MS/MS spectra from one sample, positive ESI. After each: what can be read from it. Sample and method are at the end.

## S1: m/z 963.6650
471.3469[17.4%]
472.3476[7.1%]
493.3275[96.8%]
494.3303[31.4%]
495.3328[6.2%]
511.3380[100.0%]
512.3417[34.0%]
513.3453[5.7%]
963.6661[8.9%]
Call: Ion formula C60H92NaO8+; adduct and structure open. Class: Prenol lipids. Estimated probability 0.98. Eluted at 439 s.

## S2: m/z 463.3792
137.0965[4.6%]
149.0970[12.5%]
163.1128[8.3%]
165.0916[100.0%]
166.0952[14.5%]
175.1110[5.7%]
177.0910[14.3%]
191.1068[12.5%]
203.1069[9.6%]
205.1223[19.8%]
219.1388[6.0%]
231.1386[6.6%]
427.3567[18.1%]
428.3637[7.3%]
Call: C29H51O4+; most likely C29H50O4 as [M+H]+. No structure assigned. Class: Prenol lipids. Estimated probability 0.97. Eluted at 520 s.
Peaks:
  m/z 137.0965 C9H13O+
  m/z 149.0970 C10H13O+
  m/z 163.1128 C11H15O+
  m/z 165.0916 C10H13O2+
  m/z 175.1110 C12H15O+
  m/z 177.0910 C11H13O2+
  m/z 191.1068 C12H15O2+
  m/z 203.1069 C13H15O2+
  m/z 205.1223 C13H17O2+
  m/z 219.1388 C14H19O2+
  m/z 231.1386 C15H19O2+
  m/z 427.3567 C29H47O2+
Structure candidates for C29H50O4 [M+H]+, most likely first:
  Cc1c(C)c2c(c(C)c1O)CCC(C)(CCCC(C)CCCC(C)(O)CCCC(C)(C)O)O2, p=22%
  Cc1c(C)c2c(c(C)c1O)CCC(C)(CCCC(C)CC(O)CC(C)CCCC(C)(C)O)O2, p=5%
  CC1=C(C)C(=O)C(CCC(C)(O)CCCC(C)CCCC(C)CCCC(C)CO)=C(C)C1=O, p=4%
  not listed, p=69%

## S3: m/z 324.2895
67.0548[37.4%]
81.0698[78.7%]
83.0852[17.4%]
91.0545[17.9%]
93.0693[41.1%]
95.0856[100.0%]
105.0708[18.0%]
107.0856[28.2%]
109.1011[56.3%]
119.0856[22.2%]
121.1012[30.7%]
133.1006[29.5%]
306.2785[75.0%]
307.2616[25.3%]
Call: Ion formula C20H38NO2+; adduct and structure open. Estimated probability 1.00. Eluted at 458 s.
Peaks:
  m/z 67.0548 C5H7+
  m/z 81.0698 C6H9+
  m/z 83.0852 C6H11+
  m/z 91.0545 C7H7+
  m/z 93.0693 C7H9+
  m/z 95.0856 C7H11+
  m/z 105.0708 C8H9+
  m/z 107.0856 C8H11+
  m/z 109.1011 C8H13+
  m/z 119.0856 C9H11+
  m/z 121.1012 C9H13+
  m/z 133.1006 C10H13+
  m/z 306.2785 C20H36NO+
  m/z 307.2616 C20H35O2+

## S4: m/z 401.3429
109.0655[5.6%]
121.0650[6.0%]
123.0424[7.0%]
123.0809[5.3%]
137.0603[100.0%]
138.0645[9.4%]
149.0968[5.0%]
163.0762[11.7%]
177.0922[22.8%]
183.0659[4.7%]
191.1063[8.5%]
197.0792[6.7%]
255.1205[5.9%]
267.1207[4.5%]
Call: Ion formula C27H45O2+; adduct and structure open. Class: Prenol lipids. Estimated probability 0.99. Eluted at 528 s.
Peaks:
  m/z 109.0655 C7H9O+
  m/z 121.0650 C8H9O+
  m/z 123.0809 C8H11O+
  m/z 137.0603 C8H9O2+
  m/z 149.0968 C10H13O+
  m/z 163.0762 C10H11O2+
  m/z 177.0922 C11H13O2+
  m/z 191.1063 C12H15O2+
Structure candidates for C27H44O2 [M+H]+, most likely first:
  CC(=CCCC1(C)CCc2cc(O)cc(C)c2O1)CCCC(C)CCCC(C)C, p=30%
  not listed, p=70%

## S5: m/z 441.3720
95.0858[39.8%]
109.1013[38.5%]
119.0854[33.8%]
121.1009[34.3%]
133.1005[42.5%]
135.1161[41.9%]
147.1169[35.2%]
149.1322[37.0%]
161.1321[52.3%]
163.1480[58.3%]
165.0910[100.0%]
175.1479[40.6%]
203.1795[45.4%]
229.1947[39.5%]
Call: Ion formula C30H49O2+; adduct and structure open. Class: Prenol lipids. Estimated probability 1.00. Eluted at 464 s.
Peaks:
  m/z 95.0858 C7H11+
  m/z 109.1013 C8H13+
  m/z 119.0854 C9H11+
  m/z 121.1009 C9H13+
  m/z 133.1005 C10H13+
  m/z 135.1161 C10H15+
  m/z 147.1169 C11H15+
  m/z 149.1322 C11H17+
  m/z 161.1321 C12H17+
  m/z 163.1480 C12H19+
  m/z 165.0910 C10H13O2+
  m/z 175.1479 C13H19+
  m/z 203.1795 C15H23+
  m/z 229.1947 C17H25+

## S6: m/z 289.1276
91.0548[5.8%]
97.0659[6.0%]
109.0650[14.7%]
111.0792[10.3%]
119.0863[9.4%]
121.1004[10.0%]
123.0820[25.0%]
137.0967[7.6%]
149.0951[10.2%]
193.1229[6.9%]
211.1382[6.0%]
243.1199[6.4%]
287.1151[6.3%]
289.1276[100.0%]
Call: Ion C13H21O7+; neutral C13H20O7, RDBE 4; structure open. Eluted at 708 s.
Peaks:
  m/z 91.0548 C7H7+
  m/z 97.0659 C6H9O+
  m/z 109.0650 C7H9O+
  m/z 111.0792 C7H11O+
  m/z 119.0863 C9H11+
  m/z 121.1004 C9H13+
  m/z 123.0820 C8H11O+
  m/z 137.0967 C9H13O+
  m/z 149.0951 C10H13O+
  m/z 193.1229 C12H17O2+
  m/z 289.1276 C13H21O7+ precursor

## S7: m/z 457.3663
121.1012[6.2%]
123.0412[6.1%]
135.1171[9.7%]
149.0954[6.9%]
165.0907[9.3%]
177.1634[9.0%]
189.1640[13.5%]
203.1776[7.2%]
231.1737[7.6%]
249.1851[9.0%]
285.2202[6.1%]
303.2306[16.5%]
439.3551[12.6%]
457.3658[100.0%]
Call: C30H49O3+; most likely C30H48O3 as [M+H]+. No structure assigned. Class: Prenol lipids. Estimated probability 0.96. Eluted at 437 s.
Peaks:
  m/z 121.1012 C9H13+
  m/z 135.1171 C10H15+
  m/z 149.0954 C10H13O+
  m/z 165.0907 C10H13O2+
  m/z 177.1634 C13H21+
  m/z 189.1640 C14H21+
  m/z 203.1776 C15H23+
  m/z 231.1737 C16H23O+
  m/z 249.1851 C16H25O2+
  m/z 285.2202 C20H29O+
  m/z 303.2306 C20H31O2+
  m/z 439.3551 C30H47O2+
  m/z 457.3658 C30H49O3+ precursor

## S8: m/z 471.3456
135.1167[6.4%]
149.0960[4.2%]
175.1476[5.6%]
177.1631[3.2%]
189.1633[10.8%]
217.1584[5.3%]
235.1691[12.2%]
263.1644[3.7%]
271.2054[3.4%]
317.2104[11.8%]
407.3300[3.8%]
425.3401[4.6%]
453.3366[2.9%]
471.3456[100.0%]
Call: Ion formula C30H47O4+; adduct and structure open. Estimated probability 1.00. Eluted at 437 s.
Peaks:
  m/z 135.1167 C10H15+
  m/z 149.0960 C10H13O+
  m/z 175.1476 C13H19+
  m/z 177.1631 C13H21+
  m/z 189.1633 C14H21+
  m/z 217.1584 C15H21O+
  m/z 235.1691 C15H23O2+
  m/z 263.1644 C16H23O3+
  m/z 271.2054 C19H27O+
  m/z 317.2104 C20H29O3+
  m/z 407.3300 C29H43O+
  m/z 425.3401 C29H45O2+
  m/z 453.3366 C30H45O3+
  m/z 471.3456 C30H47O4+ precursor

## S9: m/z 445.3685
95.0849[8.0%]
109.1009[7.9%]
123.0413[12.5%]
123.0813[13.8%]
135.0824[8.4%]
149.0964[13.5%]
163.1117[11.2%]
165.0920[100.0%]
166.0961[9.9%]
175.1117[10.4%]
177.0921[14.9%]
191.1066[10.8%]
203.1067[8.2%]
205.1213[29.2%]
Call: Ion formula C29H49O3+; adduct and structure open. Class: Prenol lipids. Estimated probability 1.00. Eluted at 520 s.
Peaks:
  m/z 95.0849 C7H11+
  m/z 109.1009 C8H13+
  m/z 123.0813 C8H11O+
  m/z 149.0964 C10H13O+
  m/z 163.1117 C11H15O+
  m/z 165.0920 C10H13O2+
  m/z 175.1117 C12H15O+
  m/z 177.0921 C11H13O2+
  m/z 191.1066 C12H15O2+
  m/z 203.1067 C13H15O2+
  m/z 205.1213 C13H17O2+
Structure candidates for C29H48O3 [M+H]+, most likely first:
  Cc1c(C)c2c(c(C)c1O)CC(=O)C(C)(CCCC(C)CCCC(C)CCCC(C)C)O2, p=7%
  Cc1c(C)c2c(c(C)c1O)CCC(C)(CCCC(C)CCCC(C)CCCC(C)C=O)O2 (in silico), p=5%
  not listed, p=88%

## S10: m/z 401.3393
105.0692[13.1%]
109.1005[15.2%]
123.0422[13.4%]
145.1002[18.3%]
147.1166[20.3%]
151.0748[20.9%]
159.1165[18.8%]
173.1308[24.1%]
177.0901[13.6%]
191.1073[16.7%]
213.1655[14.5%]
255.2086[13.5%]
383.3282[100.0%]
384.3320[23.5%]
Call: Best ion formula, uncertain: C27H45O2+. Class: Steroids and steroid derivatives. Estimated probability 0.75. Eluted at 403 s.
Peaks:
  m/z 105.0692 C8H9+
  m/z 109.1005 C8H13+
  m/z 145.1002 C11H13+
  m/z 147.1166 C11H15+
  m/z 151.0748 C9H11O2+
  m/z 159.1165 C12H15+
  m/z 173.1308 C13H17+
  m/z 177.0901 C11H13O2+
  m/z 191.1073 C12H15O2+
  m/z 213.1655 C16H21+
  m/z 255.2086 C19H27+
  m/z 383.3282 C27H43O+

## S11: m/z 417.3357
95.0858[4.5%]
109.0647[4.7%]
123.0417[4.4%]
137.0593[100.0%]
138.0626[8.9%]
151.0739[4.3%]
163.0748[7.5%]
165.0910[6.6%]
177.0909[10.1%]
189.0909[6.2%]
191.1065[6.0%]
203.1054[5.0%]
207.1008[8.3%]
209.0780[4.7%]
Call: Ion formula C27H45O3+; adduct and structure open. Estimated probability 0.99. Eluted at 460 s.
Peaks:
  m/z 95.0858 C7H11+
  m/z 109.0647 C7H9O+
  m/z 137.0593 C8H9O2+
  m/z 151.0739 C9H11O2+
  m/z 163.0748 C10H11O2+
  m/z 165.0910 C10H13O2+
  m/z 177.0909 C11H13O2+
  m/z 189.0909 C12H13O2+
  m/z 191.1065 C12H15O2+
  m/z 203.1054 C13H15O2+
  m/z 207.1008 C12H15O3+

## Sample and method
Organism: Homo sapiens
MS platform: maXis
Method: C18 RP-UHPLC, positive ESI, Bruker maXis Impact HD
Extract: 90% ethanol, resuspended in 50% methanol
Material: feces (swab extract)
Title: feeding study
Accession: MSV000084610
